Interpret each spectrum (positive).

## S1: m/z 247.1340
145.101 154 C11H13+
149.060 521 C9H9O2+ (loss of C6H10O)
159.117 173 C12H15+ (loss of C3H4O3)
173.096 165 C12H13O+ (loss of C3H6O2)
187.076 196 C12H11O2+ (loss of C3H8O)
187.112 324 C13H15O+ (loss of C2H4O2)
229.123 178 C15H17O2+ (loss of H2O)
245.118 192
245.154 177
247.133 999 precursor
-> Composition C15H19O3+; not identified further. Confidence 1.00. Retention time: 8.6 min.

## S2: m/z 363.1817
174.076 411
243.138 415 C16H19O2+
285.149 408 C18H21O3+ (loss of C2H6O3)
302.175 497
303.122 398 C17H19O5+ (loss of C3H8O)
303.158 470 C18H23O4+ (loss of C2H4O2)
331.154 514 C19H23O5+ (loss of CH4O)
361.163 462
361.200 407
363.179 999 precursor
-> C20H27O6+; most likely C20H26O6 as [M+H]+. No structure assigned. Confidence 0.92. Retention time: 8.6 min.
Possible structures for C20H26O6 [M+H]+ (probability): Scabrolide C, C=C(C)C1CC(=O)CC2OC(C)(CC2=O)CC2C=C(C(=O)O2)C(OC)C1, p=8%; COC1(C(C)C)OC2CC3(C)OC(=CC3=O)C(C)=CC3OC(=O)C1(C)C32, p=4%; none of these, p=88%

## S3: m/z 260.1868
147.117 196 C11H15+
165.127 260 C11H17O+ (loss of C2H9NO3)
175.112 155 C12H15O+ (loss of CH11NO3)
193.122 999 C12H17O2+ (loss of CH9NO2)
194.126 128
197.154 150 C12H21O2+ (loss of CH5NO2)
199.112 103
225.149 759 C13H21O3+ (loss of H2O + NH3)
226.152 107
243.159 219 C13H23O4+ (loss of NH3)
-> C13H26NO4+; most likely C13H22O4 as [M+NH4]+. No structure assigned. Confidence 0.95. Retention time: 8.6 min.

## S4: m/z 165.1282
81.071 131 C6H9+ (loss of C5H8O)
95.086 93 C7H11+ (loss of C4H6O)
105.070 100 C8H9+ (loss of C3H8O)
107.086 106 C8H11+ (loss of C3H6O)
109.065 101 C7H9O+ (loss of C4H8)
119.086 90 C9H11+ (loss of C2H6O)
121.101 109 C9H13+ (loss of C2H4O)
147.117 149 C11H15+ (loss of H2O)
163.112 124
165.127 999 precursor
-> Composition C11H17O+; not identified further. Confidence 1.00. Retention time: 8.6 min.

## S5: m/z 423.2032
227.107 386 C15H15O2+
229.123 385 C15H17O2+
259.133 384 C16H19O3+
271.133 387 C17H19O3+
285.149 435 C18H21O3+
313.143 462 C19H21O4+
331.153 481 C19H23O5+ (loss of C3H8O3)
363.178 374
373.165 455 C21H25O6+ (loss of CH6O2)
423.200 999 precursor
-> Tentative composition C22H31O8+. Confidence 0.70. Retention time: 8.6 min.

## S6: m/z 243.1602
133.101 124 C10H13+
147.117 342 C11H15+ (loss of C2H8O4)
151.112 162 C10H15O+ (loss of C3H8O3)
165.128 482 C11H17O+ (loss of C2H6O3)
175.112 241 C12H15O+ (loss of CH8O3)
183.117 156
185.096 128
193.122 999 C12H17O2+ (loss of CH6O2)
194.126 115
225.149 374 C13H21O3+ (loss of H2O)
-> Composition C13H23O4+; not identified further. Confidence 1.00. Retention time: 8.6 min.

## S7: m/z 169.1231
67.055 275 C5H7+
81.071 661 C6H9+ (loss of C4H8O2)
107.086 153 C8H11+ (loss of C2H6O2)
109.065 270 C7H9O+ (loss of C3H8O)
123.117 999 C9H15+ (loss of CH2O2)
128.951 136
141.070 114
151.112 118 C10H15O+ (loss of H2O)
167.086 178
169.122 234 precursor
-> Composition C10H17O2+; not identified further. Confidence 1.00. Retention time: 8.6 min.

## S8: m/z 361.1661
227.107 280 C15H15O2+
241.123 313 C16H17O2+
255.138 245 C17H19O2+
269.117 248 C17H17O3+ (loss of C3H8O3)
283.133 272 C18H19O3+ (loss of C2H6O3)
301.143 463 C18H21O4+ (loss of C2H4O2)
329.139 356 C19H21O5+ (loss of CH4O)
329.174 385
359.184 320
361.164 999 precursor
-> Composition C20H25O6+; not identified further. Confidence 0.99. Retention time: 8.6 min.

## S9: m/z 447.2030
152.057 120
267.138 113 C18H19O2+
299.128 107 C18H19O4+
309.149 115 C20H21O3+
387.180 132 C22H27O6+ (loss of C2H4O2)
415.175 143 C23H27O7+ (loss of CH4O)
429.189 108 C24H29O7+ (loss of H2O)
445.184 140
445.222 115
447.200 999 precursor
-> Composition C24H31O8+; not identified further. Confidence 0.96. Retention time: 8.7 min.

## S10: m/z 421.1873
241.122 201 C16H17O2+
269.117 197 C17H17O3+
283.133 205 C18H19O3+
311.129 202 C19H19O4+
329.138 204 C19H21O5+ (loss of C3H8O3)
361.163 183 C20H25O6+ (loss of C2H4O2)
389.160 274 C21H25O7+ (loss of CH4O)
419.172 195
419.205 261
421.184 999 precursor
-> C22H29O8+; most likely C22H28O8 as [M+H]+. No structure assigned. Confidence 0.90. Retention time: 8.7 min.

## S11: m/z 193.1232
105.070 110 C8H9+ (loss of C4H8O2)
119.086 155 C9H11+ (loss of C3H6O2)
131.086 103 C10H11+ (loss of C2H6O2)
133.101 254 C10H13+ (loss of C2H4O2)
147.117 547 C11H15+ (loss of CH2O2)
149.096 118 C10H13O+ (loss of C2H4O)
157.101 260 C12H13+ (loss of 2 H2O)
165.128 308 C11H17O+ (loss of CO)
175.112 576 C12H15O+ (loss of H2O)
193.122 999 precursor
-> Composition C12H17O2+; not identified further. Confidence 1.00. May be an in-source fragment of S6. Retention time: 8.7 min.

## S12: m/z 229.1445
81.070 143 C6H9+
105.070 99 C8H9+
123.117 145 C9H15+
147.117 715 C11H15+ (loss of CH6O4)
157.101 149 C12H13+ (loss of H8O4)
165.127 414 C11H17O+ (loss of CH2O2 + H2O)
175.112 198 C12H15O+ (loss of 3 H2O)
193.122 93 C12H17O2+ (loss of 2 H2O)
211.133 168
229.144 999 precursor
-> C12H20O4, [M+H]+: FA 12:2;O2 or an isomer (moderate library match). The places of the oxygens and of any double bond are not determined. Retention time: 8.7 min.

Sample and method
Listed for the study as a whole: Synechococcus, environmental samples
Instrument: Q Exactive HF-X
Preparation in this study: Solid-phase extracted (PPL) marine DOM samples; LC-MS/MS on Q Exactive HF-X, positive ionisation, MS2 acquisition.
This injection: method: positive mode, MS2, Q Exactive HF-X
Dataset: DOM Interlab-LCMS 2021 - lab 18
MassIVE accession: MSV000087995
